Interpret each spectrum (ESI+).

{"spectrum_id": "F1", "precursor_mz": 244.1897, "charge": "1+", "peak_list": [[163.1468, 10.50, "C12H19+ loss of CH7NO3"], [180.1733, 16.75, "C12H22N+ loss of CH2O2 + H2O"], [181.1573, 6.67, "C12H21O+ loss of CH5NO2"], [198.1837, 9.49, "C12H24NO+ loss of CH2O2"], [208.1679, 10.66, "C13H22NO+ loss of 2 H2O"], [226.1785, 100.00, "C13H24NO2+ loss of H2O"], [227.1625, 4.15, "C13H23O3+ loss of NH3"]]}
ID: Likely formula C13H25NO3 ([M+H]+, ion C13H26NO3+). Class: Fatty Acyls. Estimated probability 0.97. Observed at 384 s.
Ranked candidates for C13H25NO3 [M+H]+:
- 13-amino-13-oxotridecanoic acid, NC(=O)CCCCCCCCCCCC(=O)O (in silico): 21%
- none of these: 79%

{"spectrum_id": "F2", "precursor_mz": 321.1801, "charge": "1+", "peak_list": [[97.0639, 4.87, "C6H9O+"], [122.0592, 5.64, "C7H8NO+"], [138.0903, 17.69, "C8H12NO+"], [140.1060, 8.86, "C8H14NO+"], [150.0538, 37.08, "C8H8NO2+"], [152.0694, 6.15, "C8H10NO2+"], [164.0695, 10.44, "C9H10NO2+"], [230.1157, 3.20], [244.1312, 8.04, "C15H18NO2+ loss of C2H7NO2"], [257.1515, 3.57], [261.1082, 3.65], [261.1443, 3.73], [272.1261, 38.38, "C16H18NO3+ loss of CH7NO"], [275.1622, 3.57], [289.1526, 100.00, "C16H21N2O3+ loss of CH4O"], [303.1570, 6.63], [304.1524, 6.55, "C17H22NO4+ loss of NH3"]]}
ID: The ion is C17H25N2O4+. Estimated probability 0.99. Observed at 358 s.

{"spectrum_id": "F3", "precursor_mz": 646.3993, "charge": "1+", "peak_list": [[89.0589, 11.90, "C4H9O2+"], [133.0850, 12.26, "C6H13O3+"], [215.1264, 100.00, "C11H19O4+"], [241.1418, 3.61], [259.1523, 23.12, "C13H23O5+"], [303.1782, 15.76, "C15H27O6+"], [347.2040, 4.82, "C17H31O7+"]]}
ID: Likely formula C29H56O14 ([M+NH4]+, ion C29H60NO14+). Estimated probability 0.99. Observed at 365 s.
Ranked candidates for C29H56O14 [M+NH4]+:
- O=C(O)CCCCCCCC(=O)OCCOCCOCCOCCOCCOCCOCCOCCOCCOCCO (in silico): 16%
- none of these: 84%

{"spectrum_id": "F4", "precursor_mz": 690.4251, "charge": "1+", "peak_list": [[89.0588, 16.00, "C4H9O2+"], [133.0847, 14.00, "C6H13O3+"], [215.1260, 100.00, "C11H19O4+"], [216.1293, 31.74], [241.1415, 3.60], [259.1515, 19.02, "C13H23O5+"], [260.1549, 7.27], [303.1777, 14.17, "C15H27O6+"], [304.1830, 5.47], [347.2047, 3.05]]}
ID: Likely formula C31H60O15 ([M+NH4]+, ion C31H64NO15+). Estimated probability 0.92. Observed at 370 s.
Ranked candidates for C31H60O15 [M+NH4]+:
- O=C(O)CCCCCCCC(=O)OCCOCCOCCOCCOCCOCCOCCOCCOCCOCCOCCO (in silico): 19%
- none of these: 81%

{"spectrum_id": "F5", "precursor_mz": 290.2679, "charge": "1+", "peak_list": [[106.0853, 1.23, "C4H12NO2+"], [118.0854, 14.29, "C5H12NO2+"], [232.1406, 0.79], [271.0156, 0.56], [272.1707, 0.87], [272.2567, 10.68, "C16H34NO2+ loss of H2O"], [290.2671, 100.00, "C16H36NO3+ precursor"]]}
ID: Likely formula C16H35NO3 ([M+H]+, ion C16H36NO3+). Estimated probability 0.88. Observed at 379 s.

{"spectrum_id": "F6", "precursor_mz": 219.1372, "charge": "1+", "peak_list": [[163.0742, 12.02, "C10H11O2+ loss of C4H8"], [164.0821, 12.37, "C10H12O2+•"], [177.0898, 66.70, "C11H13O2+ loss of C3H6"], [191.1054, 7.05, "C12H15O2+ loss of C2H4"], [201.0896, 2.74], [219.1360, 100.00, "C14H19O2+ precursor"]]}
ID: The ion is C14H19O2+. Estimated probability 0.99. Observed at 364 s.

{"spectrum_id": "F7", "precursor_mz": 602.3727, "charge": "1+", "peak_list": [[89.0589, 10.06, "C4H9O2+"], [133.0849, 9.72, "C6H13O3+"], [215.1263, 100.00, "C11H19O4+"], [259.1523, 21.35, "C13H23O5+"], [303.1782, 15.94, "C15H27O6+"], [347.2039, 4.77]]}
ID: Likely formula C27H52O13 ([M+NH4]+, ion C27H56NO13+). Estimated probability 0.98. Observed at 360 s.
Ranked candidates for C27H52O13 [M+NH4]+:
- O=C(O)CCCCCCCC(=O)OCCOCCOCCOCCOCCOCCOCCOCCOCCO (in silico): 15%
- O=C(CCCCCCCC(=O)OCCOCCOCCOCCOCCO)OCCOCCOCCOCCO (in silico): 7%
- none of these: 78%

{"spectrum_id": "F8", "precursor_mz": 475.3151, "charge": "1+", "peak_list": [[89.0590, 1.02], [95.0847, 1.30, "C7H11+"], [133.0849, 1.01], [137.0952, 0.50], [140.1058, 0.56, "C8H14NO+"], [180.1002, 0.83, "C10H14NO2+"], [189.1269, 0.54, "C13H17O+"], [197.1279, 0.96, "C10H17N2O2+"], [229.1554, 2.51], [247.1679, 2.55, "C16H23O2+"], [276.1942, 3.32, "C17H26NO2+"], [295.1985, 0.52], [309.2149, 1.98, "C17H29N2O3+"], [323.2314, 0.78, "C18H31N2O3+"], [411.2983, 0.58, "C26H39N2O2+ loss of CH2O2 + H2O"], [439.2918, 1.27, "C27H39N2O3+ loss of 2 H2O"], [447.3189, 1.32, "C26H43N2O4+ loss of CO"], [457.3033, 13.18, "C27H41N2O4+ loss of H2O"], [458.3072, 2.95], [475.3138, 100.00, "C27H43N2O5+ precursor"]]}
ID: The ion is C27H43N2O5+. Estimated probability 0.99. Observed at 375 s.

{"spectrum_id": "F9", "precursor_mz": 522.3413, "charge": "1+", "peak_list": [[79.9410, 0.56], [110.0955, 6.78, "C7H12N+"], [119.0276, 0.61], [130.0408, 0.64], [148.0512, 0.71], [301.1268, 1.36, "C14H21O7+"], [339.1412, 1.10, "C17H23O7+"], [357.1494, 0.89], [416.3156, 2.46], [434.3241, 10.71, "C26H44NO4+ loss of C3H4O3"], [486.3200, 2.00], [504.2170, 1.02], [504.3292, 14.51, "C29H46NO6+ loss of H2O"], [522.3375, 100.00, "C29H48NO7+ precursor"]]}
ID: Best formula C29H47NO7 as [M+H]+; not identified further. Observed at 361 s.

{"spectrum_id": "F10", "precursor_mz": 195.1372, "charge": "1+", "peak_list": [[85.0640, 3.73, "C5H9O+"], [89.0588, 7.93], [107.0845, 3.32], [111.0796, 7.27, "C7H11O+ loss of C5H8O"], [119.0846, 3.30], [121.1003, 26.46, "C9H13+ loss of C3H6O2"], [133.0849, 4.25], [135.0795, 4.97, "C9H11O+ loss of C3H8O"], [135.1159, 12.85, "C10H15+ loss of C2H4O2"], [137.0951, 84.52, "C9H13O+ loss of C3H6O"], [149.1313, 9.05, "C11H17+ loss of CH2O2"], [153.0900, 3.51, "C9H13O2+ loss of C3H6"], [159.1157, 3.93, "C12H15+ loss of 2 H2O"], [167.0841, 2.64], [177.1262, 28.81, "C12H17O+ loss of H2O"], [195.1363, 100.00, "C12H19O2+ precursor"]]}
ID: The ion is C12H19O2+. Estimated probability 1.00. Observed at 359 s.

{"spectrum_id": "F11", "precursor_mz": 216.1950, "charge": "1+", "peak_list": [[69.0696, 8.85, "C5H9+"], [81.0690, 14.79, "C6H9+"], [83.0852, 14.59, "C6H11+"], [85.0641, 5.39, "C5H9O+"], [86.9930, 4.45], [93.0691, 4.91, "C7H9+"], [95.0851, 7.46, "C7H11+"], [97.0641, 7.75, "C6H9O+"], [97.1002, 18.02, "C7H13+"], [100.0752, 3.78], [107.0848, 11.94, "C8H11+"], [109.1007, 7.72, "C8H13+"], [111.0800, 9.05, "C7H11O+"], [114.0905, 5.06, "C6H12NO+"], [121.1009, 10.21, "C9H13+ loss of C3H13NO2"], [123.1160, 7.34, "C9H15+ loss of C3H11NO2"], [125.0950, 13.49], [128.1063, 6.99, "C7H14NO+ loss of C5H12O"], [129.0902, 5.60, "C7H13O2+ loss of C5H13N"], [135.1165, 4.68, "C10H15+ loss of C2H11NO2"], [139.1115, 8.56, "C9H15O+ loss of C3H11NO"], [143.1062, 3.56], [163.1470, 100.00, "C12H19+ loss of 2 H2O + NH3"], [181.1576, 67.04, "C12H21O+ loss of H2O + NH3"], [194.9414, 3.56], [198.1838, 38.05, "C12H24NO+ loss of H2O"], [199.1690, 5.04], [216.1952, 17.99, "C12H26NO2+ precursor"]]}
ID: The ion is C12H26NO2+. Estimated probability 1.00. Observed at 357 s.

{"spectrum_id": "F12", "precursor_mz": 226.1792, "charge": "1+", "peak_list": [[81.0692, 6.38, "C6H9+"], [83.0848, 5.27, "C6H11+"], [93.0691, 1.75], [95.0847, 5.73, "C7H11+"], [97.0640, 2.14, "C6H9O+"], [97.1003, 4.43, "C7H13+"], [100.0749, 1.94, "C5H10NO+"], [107.0846, 4.86, "C8H11+"], [109.1003, 1.64], [111.0796, 2.55, "C7H11O+"], [114.0904, 2.74, "C6H12NO+"], [121.1003, 4.44, "C9H13+"], [123.1160, 1.49], [124.1111, 2.96, "C8H14N+"], [125.0951, 1.71], [128.1061, 2.29, "C7H14NO+ loss of C6H10O"], [135.1158, 1.71], [138.1268, 2.26, "C9H16N+ loss of C4H8O2"], [163.1471, 26.25, "C12H19+ loss of CH5NO2"], [173.1314, 6.65, "C13H17+ loss of 2 H2O + NH3"], [180.1735, 45.21, "C12H22N+ loss of CH2O2"], [181.1575, 13.12, "C12H21O+ loss of CH3NO"], [190.1578, 2.55, "C13H20N+ loss of 2 H2O"], [191.1420, 1.95, "C13H19O+ loss of H2O + NH3"], [198.1840, 15.94, "C12H24NO+ loss of CO"], [208.1682, 15.70, "C13H22NO+ loss of H2O"], [209.1521, 2.79, "C13H21O2+ loss of NH3"], [226.1787, 100.00, "C13H24NO2+ precursor"]]}
ID: The ion is C13H24NO2+. Estimated probability 0.99. Observed at 385 s.

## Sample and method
Source given for the study: environmental samples
Mass spectrometer: LTQ Orbitrap Elite
Study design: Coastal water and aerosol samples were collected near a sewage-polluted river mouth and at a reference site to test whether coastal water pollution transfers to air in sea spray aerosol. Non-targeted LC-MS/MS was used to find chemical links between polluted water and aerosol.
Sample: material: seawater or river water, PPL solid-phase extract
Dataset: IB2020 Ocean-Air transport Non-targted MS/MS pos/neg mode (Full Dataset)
